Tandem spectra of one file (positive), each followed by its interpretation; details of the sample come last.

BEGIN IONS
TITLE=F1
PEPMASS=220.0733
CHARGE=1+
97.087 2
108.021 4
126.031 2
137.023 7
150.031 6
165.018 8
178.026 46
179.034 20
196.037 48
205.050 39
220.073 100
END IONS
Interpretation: No confident match or formula. Elutes at 227 s.

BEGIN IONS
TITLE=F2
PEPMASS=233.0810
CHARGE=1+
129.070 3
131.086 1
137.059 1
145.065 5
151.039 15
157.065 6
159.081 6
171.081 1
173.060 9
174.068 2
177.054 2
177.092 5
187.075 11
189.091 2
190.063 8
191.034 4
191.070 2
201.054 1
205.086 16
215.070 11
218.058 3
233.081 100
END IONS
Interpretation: Ion formula C13H13O4+; adduct and structure open. Estimated probability 1.00. Elutes at 239 s.
Assigned peaks: m/z 129.070 C10H9+; m/z 131.086 C10H11+; m/z 137.059 C8H9O2+ (loss of C5H4O2); m/z 145.065 C10H9O+ (loss of C3H4O3); m/z 151.039 C8H7O3+ (loss of C5H6O); m/z 157.065 C11H9O+ (loss of C2H4O3); m/z 159.081 C11H11O+ (loss of C2H2O3); m/z 171.081 C12H11O+ (loss of CH2O3); m/z 173.060 C11H9O2+ (loss of C2H4O2); m/z 174.068 C11H10O2+•; m/z 177.054 C10H9O3+ (loss of C3H4O); m/z 177.092 C11H13O2+ (loss of C2O2); m/z 187.075 C12H11O2+ (loss of CH2O2); m/z 189.091 C12H13O2+ (loss of CO2); m/z 190.063 C11H10O3+•; m/z 191.034 C10H7O4+ (loss of C3H6); m/z 191.070 C11H11O3+ (loss of C2H2O); m/z 201.054 C12H9O3+ (loss of CH4O); m/z 205.086 C12H13O3+ (loss of CO); m/z 215.070 C13H11O3+ (loss of H2O); m/z 218.058 C12H10O4+•; m/z 233.081 C13H13O4+ precursor

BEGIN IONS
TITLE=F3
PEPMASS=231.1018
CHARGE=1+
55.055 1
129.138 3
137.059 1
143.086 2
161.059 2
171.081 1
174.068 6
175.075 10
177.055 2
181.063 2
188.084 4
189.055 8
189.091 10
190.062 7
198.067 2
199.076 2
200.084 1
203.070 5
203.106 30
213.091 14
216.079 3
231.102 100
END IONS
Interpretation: Level 3: related to the [M+H-2H2O]+ ion of delta-CEHC, Cc1cc(O)cc2c1OC(C)(CCC(=O)O)CC2, with +O (+15.9949 Da). That gives C14H15O3+. The link is tentative. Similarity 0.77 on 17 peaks. Elutes at 239 s.
Assigned peaks: m/z 137.059 C8H9O2+ (loss of C6H6O); m/z 143.086 C11H11+ (loss of C3H4O3); m/z 161.059 C10H9O2+ (loss of C4H6O); m/z 171.081 C12H11O+ (loss of C2H4O2); m/z 174.068 C11H10O2+•; m/z 175.075 C11H11O2+ (loss of C3H4O); m/z 177.055 C10H9O3+ (loss of C4H6); m/z 188.084 C12H12O2+•; m/z 189.055 C11H9O3+ (loss of C3H6); m/z 189.091 C12H13O2+ (loss of C2H2O); m/z 190.062 C11H10O3+•; m/z 203.070 C12H11O3+ (loss of C2H4); m/z 203.106 C13H15O2+ (loss of CO); m/z 213.091 C14H13O2+ (loss of H2O); m/z 231.102 C14H15O3+ precursor

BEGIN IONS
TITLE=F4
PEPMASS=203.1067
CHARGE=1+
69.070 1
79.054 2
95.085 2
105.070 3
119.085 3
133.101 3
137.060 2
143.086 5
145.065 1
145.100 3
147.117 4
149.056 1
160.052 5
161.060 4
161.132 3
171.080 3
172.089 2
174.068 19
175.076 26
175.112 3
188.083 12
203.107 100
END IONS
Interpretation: Ion formula C13H15O2+; adduct and structure open. Estimated probability 1.00. Elutes at 240 s.
Assigned peaks: m/z 69.070 C5H9+; m/z 79.054 C6H7+; m/z 95.085 C7H11+; m/z 105.070 C8H9+ (loss of C5H6O2); m/z 119.085 C9H11+ (loss of C4H4O2); m/z 133.101 C10H13+ (loss of C3H2O2); m/z 137.060 C8H9O2+ (loss of C5H6); m/z 143.086 C11H11+ (loss of C2H4O2); m/z 145.065 C10H9O+ (loss of C3H6O); m/z 145.100 C11H13+ (loss of C2H2O2); m/z 147.117 C11H15+ (loss of C2O2); m/z 160.052 C10H8O2+•; m/z 161.060 C10H9O2+ (loss of C3H6); m/z 171.080 C12H11O+ (loss of CH4O); m/z 174.068 C11H10O2+•; m/z 175.076 C11H11O2+ (loss of C2H4); m/z 175.112 C12H15O+ (loss of CO); m/z 188.083 C12H12O2+•; m/z 203.107 C13H15O2+ precursor

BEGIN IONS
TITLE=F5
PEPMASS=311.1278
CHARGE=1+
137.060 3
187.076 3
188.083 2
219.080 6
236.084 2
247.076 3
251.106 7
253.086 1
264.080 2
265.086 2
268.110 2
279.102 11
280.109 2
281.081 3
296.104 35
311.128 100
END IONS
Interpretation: Ion formula C19H19O4+; adduct and structure open. Estimated probability 0.99. Elutes at 241 s.
Assigned peaks: m/z 137.060 C8H9O2+; m/z 187.076 C12H11O2+; m/z 219.080 C16H11O+ (loss of C3H8O3); m/z 251.106 C17H15O2+ (loss of C2H4O2); m/z 253.086 C16H13O3+ (loss of C3H6O); m/z 265.086 C17H13O3+ (loss of C2H6O); m/z 279.102 C18H15O3+ (loss of CH4O); m/z 281.081 C17H13O4+ (loss of C2H6); m/z 296.104 C18H16O4+•; m/z 311.128 C19H19O4+ precursor

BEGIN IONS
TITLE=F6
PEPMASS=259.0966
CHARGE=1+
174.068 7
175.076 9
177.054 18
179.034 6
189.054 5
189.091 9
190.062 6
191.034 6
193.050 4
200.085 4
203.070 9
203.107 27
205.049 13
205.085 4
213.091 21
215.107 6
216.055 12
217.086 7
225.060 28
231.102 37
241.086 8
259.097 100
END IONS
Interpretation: Ion formula C15H15O4+; adduct and structure open. Class: Isocoumarins and derivatives. Estimated probability 1.00. Elutes at 241 s.
Assigned peaks: m/z 174.068 C11H10O2+•; m/z 175.076 C11H11O2+ (loss of C4H4O2); m/z 177.054 C10H9O3+ (loss of C5H6O); m/z 179.034 C9H7O4+ (loss of C6H8); m/z 189.054 C11H9O3+ (loss of C4H6O); m/z 189.091 C12H13O2+ (loss of C3H2O2); m/z 190.062 C11H10O3+•; m/z 191.034 C10H7O4+ (loss of C5H8); m/z 193.050 C10H9O4+ (loss of C5H6); m/z 203.070 C12H11O3+ (loss of C3H4O); m/z 203.107 C13H15O2+ (loss of C2O2); m/z 205.049 C11H9O4+ (loss of C4H6); m/z 213.091 C14H13O2+ (loss of CH2O2); m/z 215.107 C14H15O2+ (loss of CO2); m/z 217.086 C13H13O3+ (loss of C2H2O); m/z 231.102 C14H15O3+ (loss of CO); m/z 241.086 C15H13O3+ (loss of H2O); m/z 259.097 C15H15O4+ precursor

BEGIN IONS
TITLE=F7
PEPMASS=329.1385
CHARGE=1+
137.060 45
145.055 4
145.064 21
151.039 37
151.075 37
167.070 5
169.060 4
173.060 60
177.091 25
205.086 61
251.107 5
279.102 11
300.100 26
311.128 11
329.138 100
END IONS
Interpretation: Ion formula C19H21O5+; adduct and structure open. Estimated probability 0.99. Elutes at 242 s.
Assigned peaks: m/z 137.060 C8H9O2+; m/z 145.064 C10H9O+; m/z 151.039 C8H7O3+; m/z 151.075 C9H11O2+; m/z 167.070 C9H11O3+; m/z 173.060 C11H9O2+; m/z 177.091 C11H13O2+; m/z 205.086 C12H13O3+; m/z 251.107 C17H15O2+ (loss of C2H6O3); m/z 279.102 C18H15O3+ (loss of CH6O2); m/z 300.100 C17H16O5+•; m/z 311.128 C19H19O4+ (loss of H2O); m/z 329.138 C19H21O5+ precursor

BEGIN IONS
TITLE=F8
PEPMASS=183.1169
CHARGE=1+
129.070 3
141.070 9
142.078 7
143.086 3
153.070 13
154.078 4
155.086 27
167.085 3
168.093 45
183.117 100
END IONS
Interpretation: Ion formula C14H15+; adduct and structure open. Estimated probability 1.00. Elutes at 246 s.
Assigned peaks: m/z 129.070 C10H9+ (loss of C4H6); m/z 141.070 C11H9+ (loss of C3H6); m/z 142.078 C11H10+•; m/z 143.086 C11H11+ (loss of C3H4); m/z 153.070 C12H9+ (loss of C2H6); m/z 155.086 C12H11+ (loss of C2H4); m/z 167.085 C13H11+ (loss of CH4); m/z 168.093 C13H12+•; m/z 183.117 C14H15+ precursor

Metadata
Instrument: Q Exactive
Material: NIH natural products library pooled plates 8, 10, 18, 20, 28
Run type: standard
Method: ddMS2 collision energy 20 eV with in-source fragmentation
Project: IIN - Benchmarking dataset - NIH Natural Products - Dilutions and in-source fragmentation experiments
Tags: Benchmarking
Accession: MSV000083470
